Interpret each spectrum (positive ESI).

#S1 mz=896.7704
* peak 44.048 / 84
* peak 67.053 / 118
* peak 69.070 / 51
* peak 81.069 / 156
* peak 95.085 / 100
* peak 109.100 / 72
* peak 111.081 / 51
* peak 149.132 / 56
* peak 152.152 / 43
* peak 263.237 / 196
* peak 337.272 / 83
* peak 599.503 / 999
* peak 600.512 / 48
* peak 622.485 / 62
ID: Level 3: TG 54:6 | C57H98O6 | [M+NH4]+. Retention 735 s.
Peak formulas, by exact mass: 67.053 C5H7+ | 69.070 C5H9+ | 81.069 C6H9+ | 95.085 C7H11+ | 109.100 C8H13+ | 111.081 C7H11O+ | 149.132 C11H17+ | 263.237 C18H31O+ | 337.272 C21H37O3+ | 599.503 C39H67O4+

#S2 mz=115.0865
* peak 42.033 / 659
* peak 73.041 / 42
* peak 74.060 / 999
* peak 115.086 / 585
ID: The ion is C5H11N2O+. Retention 780 s.
Peak formulas, by exact mass: 42.033 C2H4N+ (C3H7NO lost) | 74.060 C3H8NO+ (C2H3N lost) | 115.086 precursor

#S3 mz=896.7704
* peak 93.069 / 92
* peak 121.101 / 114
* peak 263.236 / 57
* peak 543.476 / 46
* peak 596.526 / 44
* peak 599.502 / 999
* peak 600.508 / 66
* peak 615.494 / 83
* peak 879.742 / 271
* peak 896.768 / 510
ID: Lipid: TG 54:6 (C57H98O6, [M+NH4]+). Retention 735 s.
Peak formulas, by exact mass: 93.069 C7H9+ | 121.101 C9H13+ | 263.236 C18H31O+ | 543.476 C36H63O3+ | 596.526 C36H70NO5+ | 599.502 C39H67O4+ | 615.494 C39H67O5+ | 879.742 C57H99O6+ (NH3 lost) | 896.768 precursor

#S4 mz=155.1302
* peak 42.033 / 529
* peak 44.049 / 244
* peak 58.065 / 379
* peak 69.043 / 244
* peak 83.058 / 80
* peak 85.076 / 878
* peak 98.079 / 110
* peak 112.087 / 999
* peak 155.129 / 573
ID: C7H15N4+; most likely C7H14N4 as [M+H]+. No structure assigned. Retention 801 s.
Candidates for C7H14N4 [M+H]+, with the chance of each: 1,3,6,8-tetrazatricyclo[4.3.1.13,8]undecane, C1CN2CN3CN1CN(C2)C3, p=0.26 | 2-methyl-1,3,5,7-tetrazatricyclo[3.3.1.13,7]decane, CC1N2CN3CN(C2)CN1C3, p=0.09 | CN1CN2CC(=N)CN(C1)C2 (in silico), p=0.04 | not listed, p=0.61
Peak formulas, by exact mass: 42.033 C2H4N+ | 44.049 C2H6N+ | 58.065 C3H8N+ (C4H7N3 lost) | 85.076 C4H9N2+ (C3H6N2 lost) | 112.087 C5H10N3+ (C2H5N lost) | 155.129 precursor

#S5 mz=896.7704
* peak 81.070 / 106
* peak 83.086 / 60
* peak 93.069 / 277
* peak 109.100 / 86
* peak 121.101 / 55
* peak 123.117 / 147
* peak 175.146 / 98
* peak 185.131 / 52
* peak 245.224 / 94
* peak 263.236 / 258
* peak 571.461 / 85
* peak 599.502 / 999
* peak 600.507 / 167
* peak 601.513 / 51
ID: [M+NH4]+ of TG 54:6, C57H98O6 (rule-based lipid annotation). Retention 738 s.
Peak formulas, by exact mass: 81.070 C6H9+ | 83.086 C6H11+ | 93.069 C7H9+ | 109.100 C8H13+ | 121.101 C9H13+ | 123.117 C9H15+ | 175.146 C13H19+ | 185.131 C14H17+ | 245.224 C18H29+ | 263.236 C18H31O+ | 599.502 C39H67O4+

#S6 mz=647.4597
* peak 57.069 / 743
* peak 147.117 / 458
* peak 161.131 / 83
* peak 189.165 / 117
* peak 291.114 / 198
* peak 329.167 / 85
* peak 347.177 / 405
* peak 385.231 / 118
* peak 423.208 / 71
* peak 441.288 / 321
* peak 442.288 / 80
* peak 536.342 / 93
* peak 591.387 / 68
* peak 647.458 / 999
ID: C42H64O3P+; most likely C42H63O3P as [M+H]+. No structure assigned. Likely class: Benzene and substituted derivatives. Retention 685 s.
Candidates for C42H63O3P [M+H]+, with the chance of each: Irgafos 168, CC(C)(C)c1ccc(OP(Oc2ccc(C(C)(C)C)cc2C(C)(C)C)Oc2ccc(C(C)(C)C)cc2C(C)(C)C)c(C(C)(C)C)c1, p=0.30 | tris(3,5-ditert-butylphenyl) phosphite, CC(C)(C)c1cc(OP(Oc2cc(C(C)(C)C)cc(C(C)(C)C)c2)Oc2cc(C(C)(C)C)cc(C(C)(C)C)c2)cc(C(C)(C)C)c1, p=0.07 | not listed, p=0.63
Peak formulas, by exact mass: 57.069 C4H9+ | 147.117 C11H15+ | 161.131 C12H17+ | 423.208 C26H32O3P+ | 536.342 C34H49O3P+• | 647.458 precursor

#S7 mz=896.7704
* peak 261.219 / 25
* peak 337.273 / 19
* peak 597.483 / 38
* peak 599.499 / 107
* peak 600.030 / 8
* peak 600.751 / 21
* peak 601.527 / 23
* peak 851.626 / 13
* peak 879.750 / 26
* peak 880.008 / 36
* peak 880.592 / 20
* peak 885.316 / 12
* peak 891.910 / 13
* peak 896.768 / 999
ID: The ion is C57H102NO6+. Likely class: Glycerolipids. Retention 737 s.
Peak formulas, by exact mass: 261.219 C18H29O+ | 337.273 C21H37O3+ | 597.483 C39H65O4+ | 599.499 C39H67O4+ | 896.768 precursor

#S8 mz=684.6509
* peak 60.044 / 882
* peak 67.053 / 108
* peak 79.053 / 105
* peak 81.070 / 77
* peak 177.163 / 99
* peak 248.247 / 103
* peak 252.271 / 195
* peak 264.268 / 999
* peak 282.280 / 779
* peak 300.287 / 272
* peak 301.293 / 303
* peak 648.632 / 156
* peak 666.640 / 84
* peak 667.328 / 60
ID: The ion is C42H86NO5+. Likely class: Sphingolipids. Retention 683 s.
Peak formulas, by exact mass: 60.044 C2H6NO+ | 67.053 C5H7+ | 79.053 C6H7+ | 81.070 C6H9+ | 177.163 C13H21+ | 264.268 C18H34N+ | 282.280 C18H36NO+ | 300.287 C18H38NO2+ | 666.640 C42H84NO4+ (H2O lost)

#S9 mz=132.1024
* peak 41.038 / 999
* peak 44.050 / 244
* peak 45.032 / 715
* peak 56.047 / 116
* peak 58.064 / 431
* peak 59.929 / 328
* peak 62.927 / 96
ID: C6H14NO2+; most likely C6H13NO2 as [M+H]+. No structure assigned. Retention 802 s.
Peak formulas, by exact mass: 41.038 C3H5+ (C3H9NO2 lost) | 44.050 C2H6N+ (C4H8O2 lost) | 45.032 C2H5O+ (C4H9NO lost) | 58.064 C3H8N+ (C3H6O2 lost)

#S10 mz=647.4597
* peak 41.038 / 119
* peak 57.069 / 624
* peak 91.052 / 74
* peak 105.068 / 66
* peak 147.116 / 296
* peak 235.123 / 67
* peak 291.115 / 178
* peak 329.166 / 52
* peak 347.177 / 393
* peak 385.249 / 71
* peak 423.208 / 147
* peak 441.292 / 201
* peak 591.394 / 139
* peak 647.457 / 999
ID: C42H64O3P+; most likely C42H63O3P as [M+H]+. No structure assigned. Likely class: Benzene and substituted derivatives. Retention 690 s.
Candidates for C42H63O3P [M+H]+, with the chance of each: Irgafos 168, CC(C)(C)c1ccc(OP(Oc2ccc(C(C)(C)C)cc2C(C)(C)C)Oc2ccc(C(C)(C)C)cc2C(C)(C)C)c(C(C)(C)C)c1, p=0.30 | tris(3,5-ditert-butylphenyl) phosphite, CC(C)(C)c1cc(OP(Oc2cc(C(C)(C)C)cc(C(C)(C)C)c2)Oc2cc(C(C)(C)C)cc(C(C)(C)C)c2)cc(C(C)(C)C)c1, p=0.07 | not listed, p=0.63
Peak formulas, by exact mass: 41.038 C3H5+ | 57.069 C4H9+ | 105.068 C8H9+ | 147.116 C11H15+ | 423.208 C26H32O3P+ | 591.394 C38H56O3P+ (C4H8 lost) | 647.457 precursor

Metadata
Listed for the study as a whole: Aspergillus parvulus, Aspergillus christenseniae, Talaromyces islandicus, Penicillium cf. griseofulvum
Instrument: 6545 Q-TOF LC/MS
Project: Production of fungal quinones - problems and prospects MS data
